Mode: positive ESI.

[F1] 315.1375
[91.0543, 4.7] [C7H7+]
[105.0336, 100.0] [C7H5O+]
[115.0542, 3.5]
[117.0699, 18.6] [C9H9+]
[149.0597, 2.1]
[167.0855, 19.5] [C13H11+]
[181.1014, 1.1]
[191.0854, 7.3] [C15H11+]
[193.1011, 28.3] [C15H13+]
[193.1215, 1.3]
[195.0805, 9.0] [C14H11O+]
[209.0956, 1.9]
[219.0803, 12.9] [C16H11O+]
[237.0910, 6.4] [C16H13O2+]
[269.1327, 5.9] [C21H17+]
[279.1167, 3.3]
[297.1274, 58.5] [C22H17O+]
[315.1378, 34.0] [precursor]
Call: Likely formula C22H18O2 ([M+H]+, ion C22H19O2+). Confidence 0.86. Retention 12.7 min.
Candidates for C22H18O2 [M+H]+, with the chance of each: 1,2,4-triphenylbutane-1,4-dione, O=C(CC(C(=O)c1ccccc1)c1ccccc1)c1ccccc1 0.46; other 0.54

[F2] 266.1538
[91.0542, 1.2]
[105.0335, 2.6]
[115.0541, 3.0]
[117.0698, 1.8]
[130.0651, 5.4] [C9H8N+]
[131.0854, 16.3] [C10H11+]
[147.0803, 100.0] [C10H11O+]
[220.1116, 2.6]
[234.1275, 26.9] [C17H16N+]
[266.1540, 30.9] [precursor]
Call: The ion is C18H20NO+. Confidence 0.99. Retention 12.8 min.

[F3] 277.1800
[91.0543, 2.3]
[93.0700, 3.3] [C7H9+]
[95.0857, 9.9] [C7H11+]
[105.0336, 7.2] [C7H5O+]
[109.1013, 7.5] [C8H13+]
[119.0856, 2.7]
[121.1012, 2.9] [C9H13+]
[135.1168, 2.9] [C10H15+]
[137.0961, 15.2] [C9H13O+]
[149.0597, 28.7] [C9H9O2+]
[149.0963, 2.7]
[149.1325, 2.3]
[151.0757, 2.8] [C9H11O2+]
[155.1067, 67.5] [C9H15O2+]
[157.0648, 2.2]
[157.1012, 2.7] [C12H13+]
[164.1070, 5.2]
[165.0545, 5.3] [C9H9O3+]
[165.0910, 8.2] [C10H13O2+]
[179.1068, 2.2]
[193.1228, 2.5]
[221.1173, 37.4] [C13H17O3+]
[231.2106, 2.8]
[249.0545, 3.1]
[249.2212, 11.7]
[259.1693, 16.0] [C17H23O2+]
[259.2067, 3.9]
[277.1790, 100.0] [precursor]
Call: The ion is C17H25O3+. Confidence 0.97. Retention 12.9 min.

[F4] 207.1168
[91.0543, 18.0] [C7H7+]
[128.0620, 0.9]
[129.0699, 72.1] [C10H9+]
[178.0777, 6.6]
[179.0856, 6.5] [C14H11+]
[192.0936, 0.9]
[207.1168, 100.0] [precursor]
Call: The ion is C16H15+. Confidence 1.00. Retention 13.3 min.

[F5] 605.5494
[93.0700, 8.6] [C7H9+]
[95.0856, 66.0] [C7H11+]
[97.0650, 1.5]
[97.1012, 34.5] [C7H13+]
[107.0855, 7.2] [C8H11+]
[109.1012, 45.8] [C8H13+]
[111.0805, 2.4]
[111.1168, 20.9] [C8H15+]
[121.1011, 24.8] [C9H13+]
[123.1168, 23.9] [C9H15+]
[125.1321, 3.4] [C9H17+]
[135.1166, 25.8] [C10H15+]
[137.1322, 8.8] [C10H17+]
[139.1114, 2.5]
[149.1324, 9.9] [C11H17+]
[151.1479, 5.1] [C11H19+]
[153.1271, 4.4] [C10H17O+]
[163.1479, 4.5] [C12H19+]
[165.1637, 5.7] [C12H21+]
[167.1431, 2.1]
[177.1632, 2.6]
[179.1778, 1.6]
[205.1933, 1.5]
[247.2414, 8.5] [C18H31+]
[249.2591, 2.6]
[265.2523, 23.8] [C18H33O+]
[267.2679, 8.9] [C18H35O+]
[605.5493, 100.0] [precursor]
Call: The ion is C39H73O4+. Confidence 1.00. Retention 13.3 min.

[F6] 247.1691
[91.0544, 1.5]
[105.0335, 1.1]
[107.0855, 1.3]
[121.0649, 0.8]
[125.0961, 4.9] [C8H13O+]
[135.0805, 1.9] [C9H11O+]
[149.0597, 5.8] [C9H9O2+]
[149.0962, 3.3] [C10H13O+]
[151.0755, 0.8]
[159.0807, 1.2]
[163.0755, 1.7]
[163.1118, 1.0]
[173.0962, 1.9] [C12H13O+]
[175.1118, 2.6] [C12H15O+]
[177.0910, 42.0] [C11H13O2+]
[177.1258, 0.7]
[187.1116, 1.4]
[189.1276, 1.4]
[191.1068, 8.5] [C12H15O2+]
[200.1196, 0.9]
[201.1274, 4.2] [C14H17O+]
[203.1431, 4.5] [C14H19O+]
[210.0787, 1.0]
[219.1176, 0.8]
[219.1374, 1.3]
[229.1013, 1.0]
[229.1588, 13.5] [C16H21O+]
[247.1694, 100.0] [precursor]
Call: The ion is C16H23O2+. Confidence 1.00. Retention 13.5 min.

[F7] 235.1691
[91.0543, 11.1] [C7H7+]
[95.0855, 0.7] [C7H11+]
[97.1013, 1.2] [C7H13+]
[105.0336, 17.3] [C7H5O+]
[107.0492, 0.8] [C7H7O+]
[113.0597, 0.7]
[123.0441, 0.6]
[129.0699, 1.2] [C10H9+]
[135.0804, 1.0] [C9H11O+]
[135.1169, 0.8] [C10H15+]
[142.0779, 1.2]
[147.1168, 0.6]
[149.0599, 0.7] [C9H9O2+]
[151.0753, 1.5] [C9H11O2+]
[157.0648, 2.8]
[161.0965, 0.6]
[161.1322, 0.6]
[165.0912, 2.3] [C10H13O2+]
[175.1121, 0.6]
[178.0942, 0.8]
[179.1066, 6.1] [C11H15O2+]
[189.1638, 0.7]
[207.0805, 1.4]
[207.1166, 0.8]
[217.1012, 8.6]
[217.1587, 0.8] [C15H21O+]
[217.1950, 3.7]
[235.1693, 100.0] [precursor]
Call: Likely formula C15H22O2 ([M+H]+, ion C15H23O2+). Confidence 0.96. Retention 13.6 min.

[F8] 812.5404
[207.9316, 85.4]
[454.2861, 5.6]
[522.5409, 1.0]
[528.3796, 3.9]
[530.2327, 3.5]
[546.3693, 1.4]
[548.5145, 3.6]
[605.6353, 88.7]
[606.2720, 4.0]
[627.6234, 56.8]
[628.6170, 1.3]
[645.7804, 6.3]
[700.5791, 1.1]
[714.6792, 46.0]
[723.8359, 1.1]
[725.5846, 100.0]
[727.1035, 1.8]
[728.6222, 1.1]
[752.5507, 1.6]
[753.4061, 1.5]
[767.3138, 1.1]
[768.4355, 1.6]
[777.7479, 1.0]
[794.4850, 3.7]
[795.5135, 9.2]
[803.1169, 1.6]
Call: Unknown. Retention 14.1 min.

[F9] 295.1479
[91.0543, 11.1] [C7H7+]
[105.0335, 1.9]
[117.0699, 2.0]
[157.1011, 1.2]
[167.0854, 2.6]
[179.0854, 2.6]
[191.0855, 2.2]
[203.0856, 2.3]
[204.0930, 1.5]
[217.0604, 2.3]
[217.1012, 100.0] [C17H13+]
[277.2164, 1.9]
[280.1246, 1.2]
[295.1516, 29.6] [precursor]
Call: Best ion formula, uncertain: C23H19+. Confidence 0.77. Retention 14.5 min.

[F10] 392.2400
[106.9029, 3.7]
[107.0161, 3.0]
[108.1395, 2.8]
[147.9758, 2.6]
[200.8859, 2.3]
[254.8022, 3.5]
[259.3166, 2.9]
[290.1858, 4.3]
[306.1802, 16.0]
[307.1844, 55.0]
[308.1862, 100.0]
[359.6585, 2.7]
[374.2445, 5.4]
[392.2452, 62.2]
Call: No annotation. Retention 14.5 min.

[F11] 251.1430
[91.0543, 11.9] [C7H7+]
[95.0856, 2.1]
[105.0336, 14.7] [C7H5O+]
[105.0699, 100.0] [C8H9+]
[107.0492, 3.7]
[109.1011, 1.8]
[117.0699, 14.1] [C9H9+]
[119.0854, 1.6]
[121.1013, 1.5]
[123.0805, 1.6]
[129.0698, 5.3] [C10H9+]
[131.0492, 6.2] [C9H7O+]
[131.0855, 19.1] [C10H11+]
[133.0647, 3.2]
[145.0647, 2.1]
[145.1010, 2.8]
[147.0804, 3.9]
[149.0596, 2.1]
[155.0857, 1.6]
[173.0962, 2.1]
[195.1377, 2.0]
[205.1009, 3.4]
[205.1219, 1.6]
[223.1120, 1.7]
[233.0979, 2.0]
[233.1327, 3.5]
[233.1900, 2.0]
[251.1441, 8.2] [precursor]
Call: The ion is C18H19O+. Confidence 1.00. Retention 14.6 min.
Candidates for C18H18O [M+H]+, with the chance of each: 1,5-diphenylhex-1-en-3-one, CC(CC(=O)C=Cc1ccccc1)c1ccccc1 0.13; 1-(7-bicyclo[4.2.0]octa-1,3,5-trienyl)-3-phenylbutan-2-one, CC(C(=O)CC1Cc2ccccc21)c1ccccc1 0.06; other 0.81

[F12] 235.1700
[91.0543, 13.9] [C7H7+]
[95.0856, 2.3] [C7H11+]
[97.1012, 3.9] [C7H13+]
[105.0335, 22.1] [C7H5O+]
[109.1012, 2.2] [C8H13+]
[113.0597, 2.7] [C6H9O2+]
[123.0441, 3.0] [C7H7O2+]
[123.1169, 2.0] [C9H15+]
[135.0804, 4.5] [C9H11O+]
[137.0596, 3.3] [C8H9O2+]
[149.0597, 4.3] [C9H9O2+]
[149.0960, 1.9] [C10H13O+]
[151.0753, 10.2] [C9H11O2+]
[157.0648, 3.5]
[161.0961, 4.3] [C11H13O+]
[165.0909, 12.9] [C10H13O2+]
[175.1116, 4.1] [C12H15O+]
[177.0912, 2.0] [C11H13O2+]
[179.1066, 9.9] [C11H15O2+]
[189.1640, 2.2] [C14H21+]
[193.1221, 2.7] [C12H17O2+]
[207.0805, 3.8]
[207.1744, 3.0] [C14H23O+]
[217.1012, 9.5]
[217.1209, 1.9]
[217.1585, 4.7] [C15H21O+]
[217.1951, 4.9]
[235.1692, 100.0] [precursor]
Call: Likely formula C15H22O2 ([M+H]+, ion C15H23O2+). Confidence 0.96. Retention 14.7 min.

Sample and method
Sample origin: Homo sapiens
MS platform: LTQ Orbitrap Velos
Extract: MPLEx chloroform/methanol, lipid phase
Material: primary human airway epithelial cells
Time: 12 h
Method: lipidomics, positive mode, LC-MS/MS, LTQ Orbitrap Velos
Treatment: icMERS-CoV infection
Project: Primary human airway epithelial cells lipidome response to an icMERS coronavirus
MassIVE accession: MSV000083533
